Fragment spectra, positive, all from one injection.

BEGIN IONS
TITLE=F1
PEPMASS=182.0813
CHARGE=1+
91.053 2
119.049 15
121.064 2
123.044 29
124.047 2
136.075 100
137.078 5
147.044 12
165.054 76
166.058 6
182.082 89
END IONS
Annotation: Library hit: Tyrosine; C9H11NO3; [M+H]+; NC(Cc1ccc(O)cc1)C(=O)O. Elutes at 20 s.
Fragment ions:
182.082: precursor
165.054: C9H9O3+
147.044: C9H7O2+
136.075: C8H10NO+
123.044: C7H7O2+
121.064: C8H9O+
119.049: C8H7O+

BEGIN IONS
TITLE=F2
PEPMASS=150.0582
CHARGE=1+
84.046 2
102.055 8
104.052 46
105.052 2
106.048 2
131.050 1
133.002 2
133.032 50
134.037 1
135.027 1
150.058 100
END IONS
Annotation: [M+H]+ of C5H11NO2S: Methionine, CSCCC(N)C(=O)O. Likely class: Carboxylic acids and derivatives. Elutes at 21 s.
Ranked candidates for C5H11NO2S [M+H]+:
Methionine, CSCCC(N)C(=O)O (0.91)
none of these (0.09)
Fragment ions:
150.058: precursor
133.032: C5H9O2S+
104.052: C4H10NS+
102.055: C4H8NO2+

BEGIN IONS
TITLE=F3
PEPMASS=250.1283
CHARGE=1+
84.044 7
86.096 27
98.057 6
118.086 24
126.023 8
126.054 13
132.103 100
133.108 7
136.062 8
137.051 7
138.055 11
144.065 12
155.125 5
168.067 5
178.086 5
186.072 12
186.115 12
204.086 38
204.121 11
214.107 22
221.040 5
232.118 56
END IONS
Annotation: C10H20NO6+; most likely C10H19NO6 as [M+H]+. No structure assigned. Elutes at 22 s.
Fragment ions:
232.118: C10H18NO5+
214.107: C10H16NO4+
204.086: C8H14NO5+
178.086: C10H12NO2+
144.065: C6H10NO3+
138.055: C7H8NO2+
132.103: C6H14NO2+
118.086: C5H12NO2+
86.096: C5H12N+
84.044: C4H6NO+

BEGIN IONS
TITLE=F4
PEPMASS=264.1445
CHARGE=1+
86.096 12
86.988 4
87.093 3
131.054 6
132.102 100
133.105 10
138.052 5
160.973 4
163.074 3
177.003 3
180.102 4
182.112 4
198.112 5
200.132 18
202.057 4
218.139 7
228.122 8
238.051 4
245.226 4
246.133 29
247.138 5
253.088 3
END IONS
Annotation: C11H22NO6+; most likely C11H21NO6 as [M+H]+. No structure assigned. Elutes at 36 s.
Ranked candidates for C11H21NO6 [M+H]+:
CC(C)CC(NCC(=O)C(O)C(O)CO)C(=O)O (0.08)
CC(C)CC(NC1OC(CO)C(O)C1O)C(=O)O (in silico) (0.03)
CC(C)CC(NC(=O)CC(O)C(O)CO)C(=O)O (in silico) (0.03)
none of these (0.86)
Fragment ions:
246.133: C11H20NO5+
228.122: C11H18NO4+
218.139: C10H20NO4+
198.112: C10H16NO3+
132.102: C6H14NO2+
86.096: C5H12N+

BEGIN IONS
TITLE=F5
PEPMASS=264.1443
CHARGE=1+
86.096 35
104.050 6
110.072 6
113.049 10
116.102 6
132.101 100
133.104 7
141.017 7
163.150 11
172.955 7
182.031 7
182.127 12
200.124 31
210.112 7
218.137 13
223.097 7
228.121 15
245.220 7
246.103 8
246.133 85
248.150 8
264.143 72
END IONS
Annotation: C11H22NO6+; most likely C11H21NO6 as [M+H]+. No structure assigned. Likely class: Carboxylic acids and derivatives. Elutes at 37 s.
Ranked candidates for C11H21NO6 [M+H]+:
CC(C)CC(NCC(=O)C(O)C(O)CO)C(=O)O (0.08)
CC(C)CC(NC1OC(CO)C(O)C1O)C(=O)O (in silico) (0.03)
CC(C)CC(NC(=O)CC(O)C(O)CO)C(=O)O (in silico) (0.03)
none of these (0.86)
Fragment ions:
264.143: precursor
246.133: C11H20NO5+
228.121: C11H18NO4+
218.137: C10H20NO4+
210.112: C11H16NO3+
141.017: C6H5O4+
132.101: C6H14NO2+
104.050: C7H6N+
86.096: C5H12N+

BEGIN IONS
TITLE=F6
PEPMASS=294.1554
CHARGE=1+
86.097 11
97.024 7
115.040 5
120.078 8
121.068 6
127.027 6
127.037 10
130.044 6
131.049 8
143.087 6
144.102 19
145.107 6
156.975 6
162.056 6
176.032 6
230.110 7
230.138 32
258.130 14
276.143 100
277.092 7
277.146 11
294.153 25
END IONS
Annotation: Ion formula C12H24NO7+; adduct and structure open. Elutes at 42 s.
Fragment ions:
294.153: precursor
276.143: C12H22NO6+
230.138: C11H20NO4+
162.056: C9H8NO2+
144.102: C7H14NO2+
131.049: C9H7O+
86.097: C5H12N+

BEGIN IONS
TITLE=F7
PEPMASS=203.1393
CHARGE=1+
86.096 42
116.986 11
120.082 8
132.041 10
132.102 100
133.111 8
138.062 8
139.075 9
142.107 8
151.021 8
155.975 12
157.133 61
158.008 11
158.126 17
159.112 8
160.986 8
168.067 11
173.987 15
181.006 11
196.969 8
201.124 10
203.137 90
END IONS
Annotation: C9H19N2O3+; most likely C9H18N2O3 as [M+H]+. No structure assigned. Likely class: Carboxylic acids and derivatives. Elutes at 70 s.
Ranked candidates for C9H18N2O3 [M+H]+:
Ala-Ile, CCC(C)C(NC(=O)C(C)N)C(=O)O (0.30)
Ala-Leu, CC(C)CC(NC(=O)C(C)N)C(=O)O (0.30)
none of these (0.40)
Fragment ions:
203.137: precursor
159.112: C7H15N2O2+
157.133: C8H17N2O+
139.075: C8H11O2+
132.102: C6H14NO2+
86.096: C5H12N+

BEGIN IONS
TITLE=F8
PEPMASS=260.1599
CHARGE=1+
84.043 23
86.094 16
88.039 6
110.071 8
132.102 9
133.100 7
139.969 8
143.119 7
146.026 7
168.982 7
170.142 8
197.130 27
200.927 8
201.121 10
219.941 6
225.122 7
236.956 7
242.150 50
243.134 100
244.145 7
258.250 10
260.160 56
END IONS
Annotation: Ion formula C11H22N3O4+; adduct and structure open. Likely class: Carboxylic acids and derivatives. Elutes at 77 s.
Ranked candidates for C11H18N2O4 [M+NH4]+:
Pyroglutamylleucine, CC(C)CC(NC(=O)C1CCC(=O)N1)C(=O)O (0.14)
none of these (0.86)
Fragment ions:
260.160: precursor
243.134: C11H19N2O4+
242.150: C11H20N3O3+
225.122: C11H17N2O3+
132.102: C6H14NO2+
110.071: C5H8N3+
88.039: C3H6NO2+

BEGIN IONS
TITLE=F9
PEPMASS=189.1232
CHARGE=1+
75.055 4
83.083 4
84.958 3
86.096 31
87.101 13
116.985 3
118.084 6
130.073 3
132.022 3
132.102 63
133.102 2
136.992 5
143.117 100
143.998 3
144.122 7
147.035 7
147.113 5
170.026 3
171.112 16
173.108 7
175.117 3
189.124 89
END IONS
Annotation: C8H17N2O3+; most likely C8H16N2O3 as [M+H]+. No structure assigned. Elutes at 83 s.
Ranked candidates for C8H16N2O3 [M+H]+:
Gly-Ile, CCC(C)C(NC(=O)CN)C(=O)O (0.17)
none of these (0.83)
Fragment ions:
189.124: precursor
171.112: C8H15N2O2+
147.113: C6H15N2O2+
143.117: C7H15N2O+
132.102: C6H14NO2+
86.096: C5H12N+

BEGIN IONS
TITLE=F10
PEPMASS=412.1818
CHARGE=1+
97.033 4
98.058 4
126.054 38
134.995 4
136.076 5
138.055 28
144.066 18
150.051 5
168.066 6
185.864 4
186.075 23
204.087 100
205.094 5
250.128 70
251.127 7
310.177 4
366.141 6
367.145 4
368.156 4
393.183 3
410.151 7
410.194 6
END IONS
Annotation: C16H30NO11+; most likely C16H29NO11 as [M+H]+. No structure assigned. Elutes at 94 s.
Ranked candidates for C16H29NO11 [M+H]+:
CCOC1OC(CO)C(O)C(OC2OC(CO)C(O)C(O)C2O)C1NC(C)=O (in silico) (0.16)
CCOC1OC(CO)C(O)C(OC2OC(CO)C(O)C(O)C2NC(C)=O)C1O (0.03)
none of these (0.81)
Fragment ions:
368.156: C14H26NO10+
366.141: C14H24NO10+
251.127: C14H19O4+
250.128: C10H20NO6+
204.087: C8H14NO5+
186.075: C8H12NO4+
168.066: C8H10NO3+
144.066: C6H10NO3+
138.055: C7H8NO2+
136.076: C8H10NO+
126.054: C6H8NO2+

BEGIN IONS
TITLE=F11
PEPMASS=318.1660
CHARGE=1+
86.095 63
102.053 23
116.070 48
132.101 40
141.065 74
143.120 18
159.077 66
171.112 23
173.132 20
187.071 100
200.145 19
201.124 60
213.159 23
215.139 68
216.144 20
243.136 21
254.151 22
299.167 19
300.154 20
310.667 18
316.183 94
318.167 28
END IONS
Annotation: C13H24N3O6+; most likely C13H23N3O6 as [M+H]+. No structure assigned. Elutes at 100 s.
Fragment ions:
318.167: precursor
300.154: C13H22N3O5+
215.139: C10H19N2O3+
213.159: C11H21N2O2+
201.124: C9H17N2O3+
187.071: C7H11N2O4+
171.112: C8H15N2O2+
159.077: C6H11N2O3+
141.065: C6H9N2O2+
132.101: C6H14NO2+
116.070: C5H10NO2+

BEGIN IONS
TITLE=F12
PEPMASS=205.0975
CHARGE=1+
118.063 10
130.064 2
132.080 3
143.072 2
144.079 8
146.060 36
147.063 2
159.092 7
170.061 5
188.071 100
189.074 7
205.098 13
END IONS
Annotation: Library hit: Tryptophan; C11H12N2O2; [M+H]+; [nH]1cc(CC(N)C(=O)O)c2ccccc12. Could also be O=C(O)CNCc1c[nH]c2ccccc12. Elutes at 100 s.
Fragment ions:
205.098: precursor
188.071: C11H10NO2+
170.061: C11H8NO+
159.092: C10H11N2+
146.060: C9H8NO+
132.080: C9H10N+
130.064: C9H8N+

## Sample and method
Sample origin: Mus musculus
MS platform: maXis
Preparation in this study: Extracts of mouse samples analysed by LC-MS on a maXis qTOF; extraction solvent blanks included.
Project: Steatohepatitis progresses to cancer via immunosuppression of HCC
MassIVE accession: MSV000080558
